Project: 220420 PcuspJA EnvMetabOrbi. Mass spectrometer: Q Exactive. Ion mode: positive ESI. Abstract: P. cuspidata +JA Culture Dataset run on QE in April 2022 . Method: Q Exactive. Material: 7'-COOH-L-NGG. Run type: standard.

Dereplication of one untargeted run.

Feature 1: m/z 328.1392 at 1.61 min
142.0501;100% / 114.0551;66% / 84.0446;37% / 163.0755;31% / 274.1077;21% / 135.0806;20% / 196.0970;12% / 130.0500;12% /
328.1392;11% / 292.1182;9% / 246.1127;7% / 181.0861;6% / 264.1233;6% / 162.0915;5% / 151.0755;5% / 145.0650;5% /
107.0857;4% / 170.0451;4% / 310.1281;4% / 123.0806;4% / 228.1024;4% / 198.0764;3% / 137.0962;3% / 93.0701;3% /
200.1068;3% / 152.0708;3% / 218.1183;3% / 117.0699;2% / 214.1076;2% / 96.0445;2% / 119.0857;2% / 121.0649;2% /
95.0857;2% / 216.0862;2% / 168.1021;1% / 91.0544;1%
Likely formula C15H21NO7 ([M+H]+, ion C15H22NO7+). Likely class: Carboxylic acids and derivatives.
Peaks: 84.0446 C4H6NO+; 107.0857 C8H11+; 114.0551 C5H8NO2+; 123.0806 C8H11O+; 130.0500 C5H8NO3+ (loss of C10H14O4); 135.0806 C9H11O+ (loss of C6H11NO6); 142.0501 C6H8NO3+ (loss of C9H14O4); 145.0650 C10H9O+ (loss of C5H13NO6); 151.0755 C9H11O2+ (loss of C6H11NO5); 162.0915 C10H12NO+ (loss of C5H10O6); 163.0755 C10H11O2+ (loss of C5H11NO5); 170.0451 C7H8NO4+ (loss of C8H14O3); 181.0861 C10H13O3+ (loss of C5H9NO4); 196.0970 C10H14NO3+ (loss of C5H8O4); 246.1127 C14H16NO3+ (loss of CH6O4); 264.1233 C14H18NO4+ (loss of CH2O2 + H2O); 274.1077 C15H16NO4+ (loss of 3 H2O); 292.1182 C15H18NO5+ (loss of 2 H2O); 310.1281 C15H20NO6+ (loss of H2O); 328.1392 C15H22NO7+ precursor

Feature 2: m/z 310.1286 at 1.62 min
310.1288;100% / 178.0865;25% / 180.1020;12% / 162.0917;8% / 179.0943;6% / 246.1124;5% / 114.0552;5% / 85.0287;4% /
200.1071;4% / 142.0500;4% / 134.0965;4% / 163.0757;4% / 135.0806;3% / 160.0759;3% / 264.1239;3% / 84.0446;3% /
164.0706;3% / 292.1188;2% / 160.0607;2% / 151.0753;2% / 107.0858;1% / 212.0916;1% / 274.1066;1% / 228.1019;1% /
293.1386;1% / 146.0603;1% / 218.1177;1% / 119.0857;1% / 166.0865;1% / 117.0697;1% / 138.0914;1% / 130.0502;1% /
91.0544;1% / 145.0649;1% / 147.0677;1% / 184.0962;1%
Likely formula C15H19NO6 ([M+H]+, ion C15H20NO6+).
Peaks: 84.0446 C4H6NO+; 85.0287 C4H5O2+; 107.0858 C8H11+; 114.0552 C5H8NO2+ (loss of C10H12O4); 119.0857 C9H11+ (loss of C6H9NO6); 134.0965 C9H12N+ (loss of C6H8O6); 135.0806 C9H11O+ (loss of C6H9NO5); 142.0500 C6H8NO3+ (loss of C9H12O3); 146.0603 C9H8NO+ (loss of C6H12O5); 151.0753 C9H11O2+ (loss of C6H9NO4); 160.0607 C6H10NO4+ (loss of C9H10O2); 160.0759 C10H10NO+ (loss of C5H10O5); 162.0917 C10H12NO+ (loss of C5H8O5); 163.0757 C10H11O2+ (loss of C5H9NO4); 164.0706 C9H10NO2+ (loss of C6H10O4); 178.0865 C10H12NO2+ (loss of C5H8O4); 179.0943 C10H13NO2+•; 180.1020 C10H14NO2+ (loss of C5H6O4); 200.1071 C13H14NO+ (loss of C2H6O5); 212.0916 C10H14NO4+ (loss of C5H6O2); 218.1177 C13H16NO2+ (loss of C2H4O4); 228.1019 C14H14NO2+ (loss of CH6O4); 246.1124 C14H16NO3+ (loss of CH2O2 + H2O); 264.1239 C14H18NO4+ (loss of CH2O2); 292.1188 C15H18NO5+ (loss of H2O); 310.1288 C15H20NO6+ precursor

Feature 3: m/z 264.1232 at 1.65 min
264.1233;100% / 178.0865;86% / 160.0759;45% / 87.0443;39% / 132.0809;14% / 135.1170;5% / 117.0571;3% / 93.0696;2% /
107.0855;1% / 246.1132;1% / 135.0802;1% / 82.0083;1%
Composition C14H18NO4+; not identified further.
Peaks: 87.0443 C4H7O2+ (loss of C10H11NO2); 132.0809 C9H10N+ (loss of C5H8O4); 135.1170 C10H15+ (loss of C4H3NO4); 160.0759 C10H10NO+ (loss of C4H8O3); 178.0865 C10H12NO2+ (loss of C4H6O2); 264.1233 C14H18NO4+ precursor

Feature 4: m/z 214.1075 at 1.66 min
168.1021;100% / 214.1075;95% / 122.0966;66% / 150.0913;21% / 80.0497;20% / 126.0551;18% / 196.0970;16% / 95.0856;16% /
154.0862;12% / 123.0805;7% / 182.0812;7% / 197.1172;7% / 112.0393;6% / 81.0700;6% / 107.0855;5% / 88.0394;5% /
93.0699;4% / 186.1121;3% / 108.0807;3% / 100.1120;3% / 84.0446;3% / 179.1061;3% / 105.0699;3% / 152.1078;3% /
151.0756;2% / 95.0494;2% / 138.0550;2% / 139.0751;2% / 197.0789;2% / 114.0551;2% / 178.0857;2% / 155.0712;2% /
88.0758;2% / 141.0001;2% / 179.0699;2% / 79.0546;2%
Putatively kainic acid (C10H15NO4, [M+H]+): O=C(O)CC1C(C(=C)C)CNC1C(=O)O. Belongs to Organic acids and derivatives > Carboxylic acids and derivatives.
Peaks: 80.0497 C5H6N+ (loss of C5H10O4); 81.0700 C6H9+ (loss of C4H7NO4); 84.0446 C4H6NO+ (loss of C6H10O3); 88.0394 C3H6NO2+ (loss of C7H10O2); 93.0699 C7H9+ (loss of C3H7NO4); 95.0856 C7H11+ (loss of C3H5NO4); 105.0699 C8H9+ (loss of C2H7NO4); 107.0855 C8H11+ (loss of C2H5NO4); 108.0807 C7H10N+ (loss of C3H6O4); 112.0393 C5H6NO2+ (loss of C5H10O2); 122.0966 C8H12N+ (loss of C2H4O4); 123.0805 C8H11O+ (loss of C2H5NO3); 126.0551 C6H8NO2+ (loss of C4H8O2); 139.0751 C8H11O2+ (loss of C2H5NO2); 150.0913 C9H12NO+ (loss of CH2O2 + H2O); 152.1078 C9H14NO+ (loss of CH2O3); 154.0862 C8H12NO2+ (piece *C1C(C(=C)C)CNC1C(=O)O); 168.1021 C9H14NO2+ (loss of CH2O2); 178.0857 C10H12NO2+ (loss of 2 H2O); 186.1121 C9H16NO3+ (loss of CO); 196.0970 C10H14NO3+ (loss of H2O); 214.1075 C10H16NO4+ precursor

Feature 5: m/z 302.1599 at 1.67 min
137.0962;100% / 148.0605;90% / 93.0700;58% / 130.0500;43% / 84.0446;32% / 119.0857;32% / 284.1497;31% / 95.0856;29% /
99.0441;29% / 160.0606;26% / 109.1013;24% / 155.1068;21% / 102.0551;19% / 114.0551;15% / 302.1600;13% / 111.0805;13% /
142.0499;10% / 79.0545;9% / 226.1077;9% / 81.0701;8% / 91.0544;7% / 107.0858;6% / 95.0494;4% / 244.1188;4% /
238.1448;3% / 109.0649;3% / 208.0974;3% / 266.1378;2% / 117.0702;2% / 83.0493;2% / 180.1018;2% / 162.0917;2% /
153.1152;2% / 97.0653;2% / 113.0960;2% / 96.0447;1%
Likely formula C14H23NO6 ([M+H]+, ion C14H24NO6+). Likely class: Carboxylic acids and derivatives.
Peaks: 79.0545 C6H7+; 81.0701 C6H9+; 84.0446 C4H6NO+; 91.0544 C7H7+; 93.0700 C7H9+; 95.0494 C6H7O+; 95.0856 C7H11+; 99.0441 C5H7O2+; 102.0551 C4H8NO2+; 107.0858 C8H11+ (loss of C6H13NO6); 109.1013 C8H13+ (loss of C6H11NO6); 111.0805 C7H11O+ (loss of C7H13NO5); 114.0551 C5H8NO2+ (loss of C9H16O4); 119.0857 C9H11+ (loss of C5H13NO6); 130.0500 C5H8NO3+ (loss of C9H16O3); 142.0499 C6H8NO3+ (loss of C8H16O3); 148.0605 C5H10NO4+ (loss of C9H14O2); 155.1068 C9H15O2+ (loss of C5H9NO4); 160.0606 C6H10NO4+ (loss of C8H14O2); 226.1077 C11H16NO4+ (loss of C3H8O2); 244.1188 C11H18NO5+ (loss of C3H6O); 284.1497 C14H22NO5+ (loss of H2O); 302.1600 C14H24NO6+ precursor
